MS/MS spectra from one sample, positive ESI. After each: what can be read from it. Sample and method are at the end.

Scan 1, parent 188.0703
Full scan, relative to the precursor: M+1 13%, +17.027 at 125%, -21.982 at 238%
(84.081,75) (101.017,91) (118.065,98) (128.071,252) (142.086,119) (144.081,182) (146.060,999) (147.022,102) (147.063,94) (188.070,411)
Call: Fragments: 146.060 C9H8NO+, 144.081 C10H10N+. Ion formula C11H10NO2+; adduct and structure open. Elutes at 6.5 min. CE 30.

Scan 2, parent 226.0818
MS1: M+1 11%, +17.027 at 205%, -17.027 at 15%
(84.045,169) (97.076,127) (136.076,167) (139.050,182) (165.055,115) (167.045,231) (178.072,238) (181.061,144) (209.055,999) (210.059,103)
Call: Fragments: 209.055 C9H9N2O4+, 181.061 C8H9N2O3+, 167.045 C7H7N2O3+, 139.050 C6H7N2O2+, 136.076 C8H10NO+, 84.045 C4H6NO+. Ion formula C9H12N3O4+; adduct and structure open. Elutes at 6.5 min. CE 30.

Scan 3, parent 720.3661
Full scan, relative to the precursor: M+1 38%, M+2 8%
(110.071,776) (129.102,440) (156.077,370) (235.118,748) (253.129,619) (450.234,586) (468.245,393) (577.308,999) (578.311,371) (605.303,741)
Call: Fragment formulas: 605.303 C27H41N8O8+, 577.308 C26H41N8O7+, 468.245 C21H34N5O7+, 156.077 C6H10N3O2+, 129.102 C6H13N2O+, 110.071 C5H8N3+. C32H50N9O10+; most likely C32H49N9O10 as [M+H]+. No structure assigned. Class: Polypeptides. Elutes at 6.5 min. CE 30.

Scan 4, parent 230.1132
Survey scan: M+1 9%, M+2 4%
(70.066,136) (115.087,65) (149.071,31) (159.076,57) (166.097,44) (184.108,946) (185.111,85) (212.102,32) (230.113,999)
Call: Peaks explained: 184.108 C8H14N3O2+, 159.076 C6H11N2O3+, 115.087 C5H11N2O+, 70.066 C4H8N+. C9H16N3O4+; most likely C9H15N3O4 as [M+H]+. No structure assigned. Class: Carboxylic acids and derivatives. Elutes at 6.5 min. CE 30.

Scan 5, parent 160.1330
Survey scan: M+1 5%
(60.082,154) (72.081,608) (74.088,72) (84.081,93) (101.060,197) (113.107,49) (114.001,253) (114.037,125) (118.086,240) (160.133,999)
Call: Peaks explained: 118.086 C5H12NO2+, 101.060 C5H9O2+, 72.081 C4H10N+, 60.082 C3H10N+. Ion formula C8H18NO2+; adduct and structure open. Elutes at 6.5 min. CE 30.

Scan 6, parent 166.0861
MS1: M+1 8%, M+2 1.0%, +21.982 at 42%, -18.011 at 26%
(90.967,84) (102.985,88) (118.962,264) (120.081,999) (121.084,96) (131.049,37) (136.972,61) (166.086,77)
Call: Ion formula C9H12NO2+; adduct and structure open. Elutes at 6.5 min. CE 30.
Ranked candidates: Cinnamic acid, O=C(O)C=Cc1ccccc1 as [M+NH4]+ 30%; Phenylalanine, NC(Cc1ccccc1)C(=O)O as [M+H]+ 11%; none of these 59%

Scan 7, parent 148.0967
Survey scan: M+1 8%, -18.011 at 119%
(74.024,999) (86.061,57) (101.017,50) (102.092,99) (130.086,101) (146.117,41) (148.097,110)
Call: Fragment formulas: 130.086 C6H12NO2+, 102.092 C5H12NO+, 86.061 C4H8NO+, 74.024 C2H4NO2+. Ion formula C6H14NO3+; adduct and structure open. Class: Carboxylic acids and derivatives. Elutes at 6.5 min. CE 30.

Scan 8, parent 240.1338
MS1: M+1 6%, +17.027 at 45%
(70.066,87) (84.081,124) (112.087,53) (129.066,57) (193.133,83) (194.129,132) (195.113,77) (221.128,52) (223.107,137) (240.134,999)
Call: Peaks explained: 223.107 C11H15N2O3+, 194.129 C10H16N3O+, 84.081 C5H10N+, 70.066 C4H8N+. Ion formula probably C11H18N3O3+. Elutes at 6.6 min. CE 30.

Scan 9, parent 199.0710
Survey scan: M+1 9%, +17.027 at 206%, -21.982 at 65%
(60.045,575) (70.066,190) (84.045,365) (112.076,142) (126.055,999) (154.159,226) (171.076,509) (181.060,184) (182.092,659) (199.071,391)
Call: Fragments: 181.060 C8H9N2O3+, 171.076 C7H11N2O3+, 126.055 C6H8NO2+, 84.045 C4H6NO+, 70.066 C4H8N+, 60.045 C2H6NO+. Ion formula C8H11N2O4+; adduct and structure open. Class: Carboxylic acids and derivatives. Elutes at 6.6 min. CE 30.
Ranked candidates for C8H10N2O4 [M+H]+: O=C1CC2C(=O)NC(CO)C(=O)N2C1 (in silico) 8%; O=C1NC(CO)C(=O)N2C(=O)CCC12 (in silico) 4%; none of these 88%

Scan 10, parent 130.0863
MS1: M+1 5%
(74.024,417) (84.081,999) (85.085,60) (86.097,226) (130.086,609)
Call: Fragment formulas: 86.097 C5H12N+, 84.081 C5H10N+, 74.024 C2H4NO2+. Ion formula C6H12NO2+; adduct and structure open. Class: Carboxylic acids and derivatives. Elutes at 6.5 min. CE 30.

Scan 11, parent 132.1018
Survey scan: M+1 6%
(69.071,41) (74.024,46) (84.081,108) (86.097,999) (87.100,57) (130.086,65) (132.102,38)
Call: Assigned ions: 86.097 C5H12N+, 84.081 C5H10N+, 74.024 C2H4NO2+, 69.071 C5H9+. Ion formula C6H14NO2+; adduct and structure open. Class: Carboxylic acids and derivatives. Elutes at 6.6 min. CE 30.

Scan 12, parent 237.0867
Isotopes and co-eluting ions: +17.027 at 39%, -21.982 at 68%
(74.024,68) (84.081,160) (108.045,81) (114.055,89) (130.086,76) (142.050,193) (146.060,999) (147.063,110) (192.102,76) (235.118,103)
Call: C11H13N2O4+; most likely C11H12N2O4 as [M+H]+. No structure assigned. Elutes at 6.5 min. CE 30.
Ranked candidates for C11H12N2O4 [M+H]+: 3-(3-hydroxy-2-oxo-2,3-dihydro-1H-indol-3-yl)-alanine, NC(CC1(O)C(=O)Nc2ccccc21)C(=O)O 22%; O=C(O)C1CC2(O)c3ccccc3NC2(O)N1 4%; none of these 74%

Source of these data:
Source: Mus musculus gut microbiota
Acquired on: Thermo Q Exactive Orbitrap
Run details: time: 24 h; treatment: 13C-cellulose; dose: 4 g/L; method: HILIC positive mode; material: culture medium of fecal microbiota; matrix: Media
Title: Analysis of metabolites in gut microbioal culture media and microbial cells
